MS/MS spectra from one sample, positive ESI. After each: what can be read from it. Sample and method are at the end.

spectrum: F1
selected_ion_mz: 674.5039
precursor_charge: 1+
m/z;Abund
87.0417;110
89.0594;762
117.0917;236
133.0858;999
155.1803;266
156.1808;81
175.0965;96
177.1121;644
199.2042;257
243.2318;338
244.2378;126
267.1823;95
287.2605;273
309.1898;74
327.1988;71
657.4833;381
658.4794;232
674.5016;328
Ion formula C33H72NO12+; adduct and structure open. Likely class: Organooxygen compounds. Estimated probability 0.99. Retention 6.8 min.
Peaks: 89.0594 = C4H9O2+; 117.0917 = C6H13O2+; 133.0858 = C6H13O3+; 155.1803 = C11H23+; 175.0965 = C8H15O4+; 177.1121 = C8H17O4+; 243.2318 = C15H31O2+; 287.2605 = C20H33N+•; 309.1898 = C14H29O7+; 674.5016 = precursor

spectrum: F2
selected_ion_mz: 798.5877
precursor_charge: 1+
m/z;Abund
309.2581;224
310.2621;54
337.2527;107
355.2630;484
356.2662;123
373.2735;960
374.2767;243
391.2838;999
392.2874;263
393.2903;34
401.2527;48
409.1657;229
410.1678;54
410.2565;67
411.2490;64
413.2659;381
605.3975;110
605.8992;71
Ion formula C48H80NO8+; adduct and structure open. Another ion of the same compound would help confirm this. Estimated probability 0.91. Retention 5.7 min.
Peaks: 309.2581 = C23H33+; 337.2527 = C24H33O+; 355.2630 = C24H35O2+; 373.2735 = C24H37O3+; 391.2838 = C24H39O4+; 401.2527 = C21H37O7+; 409.1657 = C24H25O6+

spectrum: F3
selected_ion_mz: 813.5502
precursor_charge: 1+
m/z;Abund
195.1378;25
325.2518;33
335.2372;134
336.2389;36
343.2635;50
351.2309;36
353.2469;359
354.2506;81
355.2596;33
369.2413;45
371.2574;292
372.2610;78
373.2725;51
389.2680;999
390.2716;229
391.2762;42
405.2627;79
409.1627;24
Ion formula C48H77O10+; adduct and structure open. Estimated probability 1.00. Retention 5.2 min.
Peaks: 335.2372 = C24H31O+; 343.2635 = C23H35O2+; 353.2469 = C24H33O2+; 369.2413 = C24H33O3+; 371.2574 = C24H35O3+; 373.2725 = C24H37O3+; 389.2680 = C24H37O4+; 405.2627 = C24H37O5+

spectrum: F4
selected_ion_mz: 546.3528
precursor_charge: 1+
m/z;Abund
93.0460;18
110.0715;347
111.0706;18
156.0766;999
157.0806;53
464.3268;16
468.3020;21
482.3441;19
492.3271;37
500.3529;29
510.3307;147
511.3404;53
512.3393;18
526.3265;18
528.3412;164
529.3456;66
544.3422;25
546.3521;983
Ion C30H48N3O6+, likely [M+H]+ of C30H47N3O6; structure open. Likely class: Steroids and steroid derivatives. Estimated probability 0.96. Retention 3.9 min.
Peaks: 110.0715 = C5H8N3+; 156.0766 = C6H10N3O2+; 510.3307 = C30H44N3O4+ (loss of 2 H2O); 528.3412 = C30H46N3O5+ (loss of H2O); 546.3521 = precursor
Possible structures for C30H47N3O6 [M+H]+ (probability): 0.14 His-CA, CC(CCC(=O)NC(Cc1cnc[nH]1)C(=O)O)C1CCC2C3C(O)CC4CC(O)CCC4(C)C3CC(O)C12C; 0.08 His-bMCA, CC(CCC(=O)NC(Cc1cnc[nH]1)C(=O)O)C1CCC2C3C(O)C(O)C4CC(O)CCC4(C)C3CCC12C (in silico); 0.78 other

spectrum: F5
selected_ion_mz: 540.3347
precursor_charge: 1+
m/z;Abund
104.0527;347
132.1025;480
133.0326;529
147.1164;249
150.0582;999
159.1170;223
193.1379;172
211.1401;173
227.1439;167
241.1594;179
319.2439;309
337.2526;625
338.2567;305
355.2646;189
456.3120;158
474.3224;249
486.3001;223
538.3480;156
Ion formula C29H50NO6S+; adduct and structure open. Estimated probability 0.98. Retention 4.9 min.
Peaks: 104.0527 = C4H10NS+; 132.1025 = C6H14NO2+; 133.0326 = C5H9O2S+; 147.1164 = C11H15+; 150.0582 = C5H12NO2S+; 159.1170 = C12H15+; 227.1439 = C16H19O+; 241.1594 = C17H21O+; 319.2439 = C21H35S+; 456.3120 = C28H42NO4+ (loss of CH8O2S); 474.3224 = C28H44NO5+ (loss of CH6OS); 486.3001 = C26H46O6S+•
Possible structures for C29H49NO6S [M+H]+ (probability): 0.07 Met-CA, CSCCC(NC(=O)CCC(C)C1CCC2C3C(O)CC4CC(O)CCC4(C)C3CC(O)C12C)C(=O)O; 0.05 Met-bMCA, CSCCC(NC(=O)CCC(C)C1CCC2C3C(O)C(O)C4CC(O)CCC4(C)C3CCC12C)C(=O)O (in silico); 0.88 other

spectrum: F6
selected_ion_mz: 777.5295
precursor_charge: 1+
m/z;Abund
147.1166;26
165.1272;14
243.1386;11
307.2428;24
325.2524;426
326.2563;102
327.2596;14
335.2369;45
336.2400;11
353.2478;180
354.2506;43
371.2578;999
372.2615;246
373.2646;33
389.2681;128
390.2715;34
Ion formula C48H73O8+; adduct and structure open. Estimated probability 1.00. Retention 5.7 min.
Peaks: 325.2524 = C23H33O+; 335.2369 = C24H31O+; 353.2478 = C24H33O2+; 371.2578 = C24H35O3+; 389.2681 = C24H37O4+

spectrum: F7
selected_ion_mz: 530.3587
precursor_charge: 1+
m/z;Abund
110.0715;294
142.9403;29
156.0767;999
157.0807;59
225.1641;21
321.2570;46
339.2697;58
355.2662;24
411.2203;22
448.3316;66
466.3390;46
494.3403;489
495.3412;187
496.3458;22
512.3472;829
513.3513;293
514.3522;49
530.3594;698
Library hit: His-DCA; C30H47N3O5; [M+H]+; CC(CCC(=O)NC(Cc1c[nH]cn1)C(=O)O)C1CCC2C3CCC4CC(O)CCC4(C)C3CC(O)C12C. Could also be His-CDCA (CC(CCC(=O)NC(Cc1c[nH]cn1)C(=O)O)C1CCC2C3C(O)CC4CC(O)CCC4(C)C3CCC12C). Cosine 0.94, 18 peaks. Retention 4.7 min.
Peaks: 110.0715 = C5H8N3+; 156.0767 = C6H10N3O2+; 225.1641 = C17H21+; 321.2570 = C24H33+; 448.3316 = C29H42N3O+ (loss of CH6O4); 512.3472 = C30H46N3O4+ (loss of H2O); 530.3594 = precursor

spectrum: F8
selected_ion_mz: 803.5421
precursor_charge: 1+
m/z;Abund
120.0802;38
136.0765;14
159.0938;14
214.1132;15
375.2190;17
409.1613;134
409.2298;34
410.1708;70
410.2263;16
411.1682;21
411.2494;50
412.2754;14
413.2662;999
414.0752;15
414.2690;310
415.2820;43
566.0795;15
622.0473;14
Ion formula C48H76NaO8+; adduct and structure open. Estimated probability 0.98. Retention 5.5 min.
Peaks: 409.1613 = C22H26NaO6+; 411.2494 = C24H36NaO4+; 413.2662 = C24H38NaO4+; 415.2820 = C24H40NaO4+

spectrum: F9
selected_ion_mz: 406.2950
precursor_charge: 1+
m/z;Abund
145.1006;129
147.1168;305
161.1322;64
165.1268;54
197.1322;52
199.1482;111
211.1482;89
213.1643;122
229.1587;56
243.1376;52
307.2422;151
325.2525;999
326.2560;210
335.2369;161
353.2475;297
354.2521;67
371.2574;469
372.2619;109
Ion C24H40NO4+, likely [M+NH4]+ of C24H36O4; structure open. Likely class: Steroids and steroid derivatives. Estimated probability 0.96. Retention 5.7 min.
Peaks: 145.1006 = C11H13+; 147.1168 = C11H15+; 161.1322 = C12H17+; 165.1268 = C11H17O+; 197.1322 = C15H17+; 199.1482 = C15H19+; 211.1482 = C16H19+ (loss of C8H21NO4); 213.1643 = C16H21+ (loss of C8H19NO4); 229.1587 = C16H21O+ (loss of C8H19NO3); 307.2422 = C23H31+ (loss of CH9NO4); 325.2525 = C23H33O+ (loss of CH7NO3); 335.2369 = C24H31O+ (loss of H9NO3); 353.2475 = C24H33O2+ (loss of 2 H2O + NH3); 371.2574 = C24H35O3+ (loss of H2O + NH3)
Possible structures for C24H36O4 [M+NH4]+ (probability): 0.45 3,12-Diketocholanic acid, CC(CCC(=O)O)C1CCC2C3CCC4CC(=O)CCC4(C)C3CC(=O)C12C; 0.07 3,7-Diketocholanic acid, CC(CCC(=O)O)C1CCC2C3C(=O)CC4CC(=O)CCC4(C)C3CCC12C; 0.48 other

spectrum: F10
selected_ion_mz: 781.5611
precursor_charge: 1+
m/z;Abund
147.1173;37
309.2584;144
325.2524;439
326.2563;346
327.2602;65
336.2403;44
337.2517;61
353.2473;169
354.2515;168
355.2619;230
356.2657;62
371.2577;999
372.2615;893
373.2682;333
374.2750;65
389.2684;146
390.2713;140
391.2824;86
Ion formula C48H77O8+; adduct and structure open. Estimated probability 0.95. Retention 5.7 min.
Peaks: 309.2584 = C23H33+; 325.2524 = C23H33O+; 337.2517 = C24H33O+; 353.2473 = C24H33O2+; 355.2619 = C24H35O2+; 371.2577 = C24H35O3+; 389.2684 = C24H37O4+
Possible structures for C24H38O4 [2M+H]+ (probability): 0.30 12-Ketolithocholic acid, CC(CCC(=O)O)C1CCC2C3CCC4CC(O)CCC4(C)C3CC(=O)C12C; 0.70 other

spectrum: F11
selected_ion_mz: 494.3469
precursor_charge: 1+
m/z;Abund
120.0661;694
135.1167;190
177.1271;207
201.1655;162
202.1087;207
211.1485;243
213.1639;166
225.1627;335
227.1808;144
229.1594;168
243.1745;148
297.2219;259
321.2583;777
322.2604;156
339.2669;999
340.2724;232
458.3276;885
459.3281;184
[M+H]+ of Thr-DCA (C28H47NO6); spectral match. CC(O)C(NC(=O)CCC(C)C1CCC2C3CCC4CC(O)CCC4(C)C3CC(O)C12C)C(=O)O The spectrum does not separate it from Thr-UDCA (CC(O)C(NC(=O)CCC(C)C1CCC2C3C(O)CC4CC(O)CCC4(C)C3CCC12C)C(=O)O). Retention 5.4 min.
Peaks: 120.0661 = C4H10NO3+; 135.1167 = C10H15+; 177.1271 = C12H17O+; 211.1485 = C16H19+; 213.1639 = C16H21+; 225.1627 = C17H21+; 229.1594 = C16H21O+; 243.1745 = C17H23O+; 458.3276 = C28H44NO4+ (loss of 2 H2O)

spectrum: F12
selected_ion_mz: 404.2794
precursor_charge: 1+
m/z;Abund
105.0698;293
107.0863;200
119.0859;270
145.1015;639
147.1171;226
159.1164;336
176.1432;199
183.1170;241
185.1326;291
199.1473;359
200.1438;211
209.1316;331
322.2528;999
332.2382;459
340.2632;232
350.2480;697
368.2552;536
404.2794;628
Ion C24H38NO4+, likely [M+H]+ of C24H37NO4; structure open. Likely class: Steroids and steroid derivatives. Estimated probability 0.90. Retention 5.5 min.
Peaks: 105.0698 = C8H9+; 107.0863 = C8H11+; 119.0859 = C9H11+; 145.1015 = C11H13+; 147.1171 = C11H15+; 159.1164 = C12H15+; 176.1432 = C12H18N+; 183.1170 = C14H15+; 185.1326 = C14H17+; 199.1473 = C15H19+; 200.1438 = C14H18N+; 209.1316 = C16H17+ (loss of C8H21NO4); 322.2528 = C23H32N+ (loss of CH6O4); 332.2382 = C24H30N+ (loss of H8O4); 340.2632 = C23H34NO+ (loss of CH2O2 + H2O); 350.2480 = C24H32NO+ (loss of 3 H2O); 404.2794 = precursor

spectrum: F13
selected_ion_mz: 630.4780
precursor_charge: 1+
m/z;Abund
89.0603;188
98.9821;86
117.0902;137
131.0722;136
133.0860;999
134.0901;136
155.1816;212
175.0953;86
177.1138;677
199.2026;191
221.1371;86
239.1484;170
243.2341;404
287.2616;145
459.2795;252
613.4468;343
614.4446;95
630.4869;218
Ion formula C31H68NO11+; adduct and structure open. Estimated probability 0.98. Retention 6.8 min.
Peaks: 89.0603 = C4H9O2+; 117.0902 = C6H13O2+; 133.0860 = C6H13O3+; 177.1138 = C11H15NO+•; 239.1484 = C10H23O6+; 287.2616 = C20H33N+•; 459.2795 = C20H43O11+ (loss of C11H25N); 614.4446 = C30H64NO11+ (loss of CH4)

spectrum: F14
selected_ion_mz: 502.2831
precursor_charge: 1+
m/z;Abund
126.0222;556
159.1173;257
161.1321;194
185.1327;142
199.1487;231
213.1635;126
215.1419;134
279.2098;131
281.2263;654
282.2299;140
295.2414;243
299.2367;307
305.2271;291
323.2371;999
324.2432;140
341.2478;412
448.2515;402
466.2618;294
Ion C25H44NO7S+, likely [M+H]+ of C25H43NO7S; structure open. Estimated probability 0.99. Retention 3.7 min.
Peaks: 126.0222 = C2H8NO3S+; 159.1173 = C12H15+; 161.1321 = C12H17+; 185.1327 = C14H17+; 199.1487 = C15H19+; 213.1635 = C16H21+; 295.2414 = C22H31+; 299.2367 = C21H31O+; 305.2271 = C23H29+ (loss of C2H15NO7S); 323.2371 = C23H31O+ (loss of C2H13NO6S); 341.2478 = C23H33O2+ (loss of C2H11NO5S); 448.2515 = C25H38NO4S+ (loss of 3 H2O); 466.2618 = C25H40NO5S+ (loss of 2 H2O)
Possible structures for C25H43NO7S [M+H]+ (probability): 0.21 CC(CC(=O)NCCS(=O)(=O)O)C1CCC2C3C(O)C(O)C4CC(O)CCC4(C)C3CCC12C (in silico); 0.05 CC12CCC(O)CC1CC(O)C1C2CC(O)C2(C)C(CCCC(=O)NCCS(=O)(=O)O)CCC12; 0.03 CC(CC(=O)NCCS(=O)(=O)O)C1CCC2C3C(O)CC4CC(O)CCC4(C)C3CC(O)C12C; 0.71 other

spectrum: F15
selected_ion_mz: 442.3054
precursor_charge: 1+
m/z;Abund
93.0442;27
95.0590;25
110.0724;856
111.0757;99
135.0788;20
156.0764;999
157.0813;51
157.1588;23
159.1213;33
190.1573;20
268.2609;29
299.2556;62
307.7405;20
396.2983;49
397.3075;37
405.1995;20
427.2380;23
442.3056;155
Ion C26H40N3O3+, likely [M+H]+ of C26H39N3O3; structure open. Estimated probability 0.91. Retention 6.0 min.
Peaks: 156.0764 = C6H10N3O2+; 442.3056 = precursor

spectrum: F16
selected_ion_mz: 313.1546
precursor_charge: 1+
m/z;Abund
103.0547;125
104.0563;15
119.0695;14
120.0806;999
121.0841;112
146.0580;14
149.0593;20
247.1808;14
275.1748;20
Phe-Phe, NC(Cc1ccccc1)C(=O)NC(Cc1ccccc1)C(=O)O or a close isomer (C18H20N2O3, [M+H]+). Likely class: Carboxylic acids and derivatives. Estimated probability 0.95. Retention 3.1 min.
Peaks: 103.0547 = C8H7+; 120.0806 = C8H10N+ (loss of C10H11NO3)
Possible structures for C18H20N2O3 [M+H]+ (probability): 0.95 Phe-Phe, NC(Cc1ccccc1)C(=O)NC(Cc1ccccc1)C(=O)O; 0.05 other

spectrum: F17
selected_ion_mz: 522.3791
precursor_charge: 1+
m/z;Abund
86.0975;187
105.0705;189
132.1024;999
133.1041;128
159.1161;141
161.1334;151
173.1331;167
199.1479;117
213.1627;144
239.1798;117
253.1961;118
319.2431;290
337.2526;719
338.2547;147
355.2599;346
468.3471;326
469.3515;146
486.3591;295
Ion C30H52NO6+, likely [M+H]+ of C30H51NO6; structure open. Likely class: Steroids and steroid derivatives. Estimated probability 0.97. Retention 5.3 min.
Peaks: 105.0705 = C8H9+; 132.1024 = C6H14NO2+; 159.1161 = C12H15+; 173.1331 = C13H17+; 199.1479 = C15H19+; 213.1627 = C16H21+; 239.1798 = C18H23+; 468.3471 = C30H46NO3+ (loss of 3 H2O); 486.3591 = C30H48NO4+ (loss of 2 H2O)
Possible structures for C30H51NO6 [M+H]+ (probability): 0.21 CC(C)CC(NC(=O)CCC(C)C1CCC2C3C(O)C(O)C4CC(O)CCC4(C)C3CCC12C)C(=O)O (in silico); 0.79 other

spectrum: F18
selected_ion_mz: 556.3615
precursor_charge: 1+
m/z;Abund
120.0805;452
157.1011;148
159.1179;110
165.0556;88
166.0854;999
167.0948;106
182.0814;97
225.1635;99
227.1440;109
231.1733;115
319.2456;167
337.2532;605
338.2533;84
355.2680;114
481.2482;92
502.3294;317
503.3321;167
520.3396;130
Phe-CA, CC(CCC(=O)NC(Cc1ccccc1)C(=O)O)C1CCC2C3C(O)CC4CC(O)CCC4(C)C3CC(O)C12C or a close isomer (C33H49NO6, [M+H]+). Estimated probability 0.91. Retention 5.1 min.
Peaks: 120.0805 = C8H10N+; 157.1011 = C12H13+; 166.0854 = C9H12NO2+; 167.0948 = C9H13NO2+•; 182.0814 = C9H12NO3+; 225.1635 = C17H21+; 231.1733 = C16H23O+; 337.2532 = C24H33O+; 338.2533 = C16H36NO6+; 502.3294 = C33H44NO3+ (loss of 3 H2O)
Possible structures for C33H49NO6 [M+H]+ (probability): 0.10 Phe-CA, CC(CCC(=O)NC(Cc1ccccc1)C(=O)O)C1CCC2C3C(O)CC4CC(O)CCC4(C)C3CC(O)C12C; 0.03 Phe-gMCA, CC(CCC(=O)NC(Cc1ccccc1)C(=O)O)C1CCC2C3C(O)C(O)C4CC(O)CCC4(C)C3CCC12C (in silico); 0.87 other

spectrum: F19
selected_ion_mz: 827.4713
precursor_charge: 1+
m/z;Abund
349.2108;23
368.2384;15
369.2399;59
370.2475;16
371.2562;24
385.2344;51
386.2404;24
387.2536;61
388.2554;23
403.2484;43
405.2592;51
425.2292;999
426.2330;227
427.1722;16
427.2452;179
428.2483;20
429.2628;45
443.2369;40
Ion formula C48H68NaO10+; adduct and structure open. Estimated probability 0.96. Retention 4.8 min.
Peaks: 369.2399 = C22H34NaO3+; 385.2344 = C22H34NaO4+; 387.2536 = C24H35O4+; 403.2484 = C24H35O5+; 405.2592 = C22H38NaO5+; 425.2292 = C24H34NaO5+; 427.2452 = C24H36NaO5+; 429.2628 = C26H37O5+; 443.2369 = C33H31O+

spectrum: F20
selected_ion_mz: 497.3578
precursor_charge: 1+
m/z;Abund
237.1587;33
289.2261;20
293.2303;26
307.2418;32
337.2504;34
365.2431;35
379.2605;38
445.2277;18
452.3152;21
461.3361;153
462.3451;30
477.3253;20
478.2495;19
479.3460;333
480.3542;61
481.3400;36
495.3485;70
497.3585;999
Best ion formula, uncertain: C27H49N2O6+. Estimated probability 0.54. Retention 4.6 min.
Peaks: 237.1587 = C13H21N2O2+; 289.2261 = C18H29N2O+; 365.2431 = C20H33N2O4+ (loss of C7H16O2); 379.2605 = C21H35N2O4+ (loss of C6H14O2); 461.3361 = C27H45N2O4+ (loss of 2 H2O); 479.3460 = C27H47N2O5+ (loss of H2O); 480.3542 = C27H48N2O5+•; 481.3400 = C27H47NO6+•; 497.3585 = precursor

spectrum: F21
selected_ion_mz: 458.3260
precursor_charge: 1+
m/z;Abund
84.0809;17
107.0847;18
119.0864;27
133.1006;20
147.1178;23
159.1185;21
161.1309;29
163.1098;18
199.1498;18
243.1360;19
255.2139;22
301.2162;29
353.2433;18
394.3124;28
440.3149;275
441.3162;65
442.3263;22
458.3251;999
Ion formula C28H44NO4+; adduct and structure open. Estimated probability 0.96. Retention 6.1 min.
Peaks: 84.0809 = C5H10N+; 107.0847 = C8H11+; 119.0864 = C9H11+; 133.1006 = C10H13+; 301.2162 = C20H29O2+ (loss of C8H15NO2); 440.3149 = C28H42NO3+ (loss of H2O); 458.3251 = precursor

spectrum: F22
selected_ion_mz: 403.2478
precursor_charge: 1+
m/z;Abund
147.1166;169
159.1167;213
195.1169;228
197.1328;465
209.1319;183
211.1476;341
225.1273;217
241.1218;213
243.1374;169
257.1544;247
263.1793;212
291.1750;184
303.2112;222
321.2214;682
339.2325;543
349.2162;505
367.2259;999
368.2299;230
Dehydrocholic acid, C24H34O5, [M+H]+, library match (level 2). SMILES CC(CCC(=O)O)C1CCC2C3C(=O)CC4CC(=O)CCC4(C)C3CC(=O)C12C. Retention 4.7 min.
Peaks: 147.1166 = C11H15+; 159.1167 = C12H15+; 195.1169 = C15H15+; 197.1328 = C15H17+; 209.1319 = C16H17+ (loss of C8H18O5); 211.1476 = C16H19+ (loss of C8H16O5); 225.1273 = C16H17O+ (loss of C8H18O4); 241.1218 = C16H17O2+ (loss of C8H18O3); 243.1374 = C16H19O2+ (loss of C8H16O3); 257.1544 = C17H21O2+ (loss of C7H14O3); 291.1750 = C21H23O+ (loss of C3H12O4); 303.2112 = C23H27+ (loss of CH8O5); 321.2214 = C23H29O+ (loss of CH6O4); 339.2325 = C23H31O2+ (loss of CH2O2 + H2O); 349.2162 = C24H29O2+ (loss of 3 H2O); 367.2259 = C24H31O3+ (loss of 2 H2O)

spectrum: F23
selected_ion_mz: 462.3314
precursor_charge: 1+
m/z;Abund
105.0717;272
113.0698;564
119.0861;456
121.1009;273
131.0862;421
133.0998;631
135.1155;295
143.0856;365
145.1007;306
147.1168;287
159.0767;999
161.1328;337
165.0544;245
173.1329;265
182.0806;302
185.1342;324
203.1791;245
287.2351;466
Ion C26H44N3O4+, likely [M+H]+ of C26H43N3O4; structure open. Estimated probability 0.92. Retention 6.6 min.
Peaks: 119.0861 = C9H11+; 121.1009 = C9H13+; 131.0862 = C10H11+; 143.0856 = C11H11+; 145.1007 = C11H13+; 147.1168 = C11H15+; 159.0767 = C6H11N2O3+; 161.1328 = C12H17+; 165.0544 = C9H9O3+; 173.1329 = C13H17+; 182.0806 = C9H12NO3+; 203.1791 = C15H23+; 287.2351 = C18H29N3+•

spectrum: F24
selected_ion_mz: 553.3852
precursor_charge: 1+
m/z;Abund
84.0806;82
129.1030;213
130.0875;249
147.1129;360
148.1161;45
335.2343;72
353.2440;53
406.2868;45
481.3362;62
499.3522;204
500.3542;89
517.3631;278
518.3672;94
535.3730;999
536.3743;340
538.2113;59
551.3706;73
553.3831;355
Ion C30H53N2O7+, likely [M+H]+ of C30H52N2O7; structure open. Estimated probability 0.95. Retention 3.8 min.
Peaks: 84.0806 = C5H10N+; 129.1030 = C6H13N2O+; 147.1129 = C6H15N2O2+; 353.2440 = C19H33N2O4+; 499.3522 = C30H47N2O4+ (loss of 3 H2O); 517.3631 = C30H49N2O5+ (loss of 2 H2O); 535.3730 = C30H51N2O6+ (loss of H2O); 553.3831 = precursor
Possible structures for C30H52N2O7 [M+H]+ (probability): 0.18 CC(CCC(=O)NC(CCCCN)C(=O)O)C1CCC2C3C(O)C(O)C4CC(O)CCC4(C)C3CC(O)C12C (in silico); 0.82 other

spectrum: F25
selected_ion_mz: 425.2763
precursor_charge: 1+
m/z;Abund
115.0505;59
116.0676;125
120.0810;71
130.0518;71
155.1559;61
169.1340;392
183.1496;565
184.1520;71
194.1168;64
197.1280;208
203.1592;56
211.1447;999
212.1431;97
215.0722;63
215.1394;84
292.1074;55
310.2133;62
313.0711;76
Ion C21H37N4O5+, likely [M+H]+ of C21H36N4O5; structure open. Estimated probability 0.90. Retention 3.3 min.
Peaks: 115.0505 = C4H7N2O2+; 120.0810 = C8H10N+; 169.1340 = C9H17N2O+; 183.1496 = C10H19N2O+; 194.1168 = C11H16NO2+; 197.1280 = C10H17N2O2+; 211.1447 = C11H19N2O2+; 212.1431 = C15H18N+; 215.1394 = C10H19N2O3+; 310.2133 = C16H28N3O3+ (loss of C5H9NO2)
Possible structures for C21H36N4O5 [M+H]+ (probability): 0.14 CC(C)CC(N)C(=O)N1CCCC1C(=O)NC(C(=O)N1CCCC1C(=O)O)C(C)C (in silico); 0.04 CCC(C)C(N)C(=O)N1CCCC1C(=O)NC(C(=O)N1CCCC1C(=O)O)C(C)C (in silico); 0.82 other

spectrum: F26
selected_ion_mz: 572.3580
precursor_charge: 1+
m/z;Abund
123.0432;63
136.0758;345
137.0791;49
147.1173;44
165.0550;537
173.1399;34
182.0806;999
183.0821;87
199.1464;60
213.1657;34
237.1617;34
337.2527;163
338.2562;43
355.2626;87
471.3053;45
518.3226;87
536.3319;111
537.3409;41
Ion C33H50NO7+, likely [M+H]+ of C33H49NO7; structure open. Likely class: Steroids and steroid derivatives. Estimated probability 0.97. Retention 4.8 min.
Peaks: 123.0432 = C7H7O2+; 136.0758 = C8H10NO+; 147.1173 = C11H15+; 165.0550 = C9H9O3+; 182.0806 = C9H12NO3+; 337.2527 = C24H33O+; 355.2626 = C24H35O2+

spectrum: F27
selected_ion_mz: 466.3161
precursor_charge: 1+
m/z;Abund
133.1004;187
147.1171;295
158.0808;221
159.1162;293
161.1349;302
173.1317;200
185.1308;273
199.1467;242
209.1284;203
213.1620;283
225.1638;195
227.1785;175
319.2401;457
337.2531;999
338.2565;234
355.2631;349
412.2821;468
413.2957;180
glycohyocholic acid, CC(CCC(=O)NCC(=O)O)C1CCC2C3C(O)C(O)C4CC(O)CCC4(C)C3CCC12C or a close isomer (C26H43NO6, [M+H]+). Likely class: Steroids and steroid derivatives. Estimated probability 0.93. Retention 4.4 min.
Peaks: 133.1004 = C10H13+; 147.1171 = C11H15+; 158.0808 = C7H12NO3+; 159.1162 = C12H15+; 173.1317 = C13H17+; 225.1638 = C17H21+; 227.1785 = C17H23+; 337.2531 = C24H33O+ (loss of C2H11NO5); 355.2631 = C24H35O2+ (loss of C2H9NO4); 412.2821 = C23H40O6+•
Possible structures for C26H43NO6 [M+H]+ (probability): 0.24 glycohyocholic acid, CC(CCC(=O)NCC(=O)O)C1CCC2C3C(O)C(O)C4CC(O)CCC4(C)C3CCC12C; 0.10 CC(CCC(=O)NCC(=O)O)C1CCC2C3CC(O)C4CC(O)CCC4(C)C3CC(O)C12C; 0.05 CC(CCC(=O)NCC(=O)O)C1CCC2C3(O)CCC4CC(O)CCC4(C)C3CC(O)C12C; 0.04 CC12CCC3C(CCC4CCC(O)C(O)C43C)C1CCC2C(CO)CCC(=O)NCC(=O)O; 0.04 CC(CCC(=O)NCC(=O)O)C1CCC2C3CC(O)C4(O)CC(O)CCC4(C)C3CCC12C; 0.53 other

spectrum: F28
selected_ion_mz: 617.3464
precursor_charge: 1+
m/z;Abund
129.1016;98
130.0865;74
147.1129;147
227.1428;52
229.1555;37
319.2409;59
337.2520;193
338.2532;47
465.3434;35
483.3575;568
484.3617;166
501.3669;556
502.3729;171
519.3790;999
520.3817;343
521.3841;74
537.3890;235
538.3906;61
Ion C30H53N2O9S+, likely [M+H]+ of C30H52N2O9S; structure open. Estimated probability 0.99. Retention 4.2 min.
Peaks: 129.1016 = C6H13N2O+; 130.0865 = C6H12NO2+; 147.1129 = C6H15N2O2+; 227.1428 = C16H19O+; 519.3790 = C30H51N2O5+ (loss of H2O4S); 537.3890 = C30H53N2O6+ (loss of SO3)
Possible structures for C30H52N2O9S [M+H]+ (probability): 0.11 CC(CCC(=O)NC(CCCCN)C(=O)O)C1CCC2C3C(O)CC4CC(OS(=O)(=O)O)CCC4(C)C3CC(O)C12C (in silico); 0.89 other

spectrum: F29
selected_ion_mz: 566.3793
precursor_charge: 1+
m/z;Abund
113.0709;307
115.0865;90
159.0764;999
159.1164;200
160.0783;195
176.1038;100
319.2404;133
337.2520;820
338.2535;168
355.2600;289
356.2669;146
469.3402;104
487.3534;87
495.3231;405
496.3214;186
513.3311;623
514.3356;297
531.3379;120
Ion C30H52N3O7+, likely [M+H]+ of C30H51N3O7; structure open. Estimated probability 0.81. Retention 4.3 min.
Peaks: 113.0709 = C5H9N2O+; 115.0865 = C5H11N2O+; 159.0764 = C6H11N2O3+; 159.1164 = C12H15+; 355.2600 = C19H35N2O4+; 487.3534 = C29H47N2O4+ (loss of CH5NO3); 495.3231 = C30H43N2O4+ (loss of H9NO3); 513.3311 = C30H45N2O5+ (loss of 2 H2O + NH3)

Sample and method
Organism or sample type: Mus musculus
Acquired on: impact
This injection: material: caecum tissue; extract: methanol-water (1:1); health: healthy; method: C18 RP-UHPLC, Bruker Maxis Impact, positive ESI
Dataset: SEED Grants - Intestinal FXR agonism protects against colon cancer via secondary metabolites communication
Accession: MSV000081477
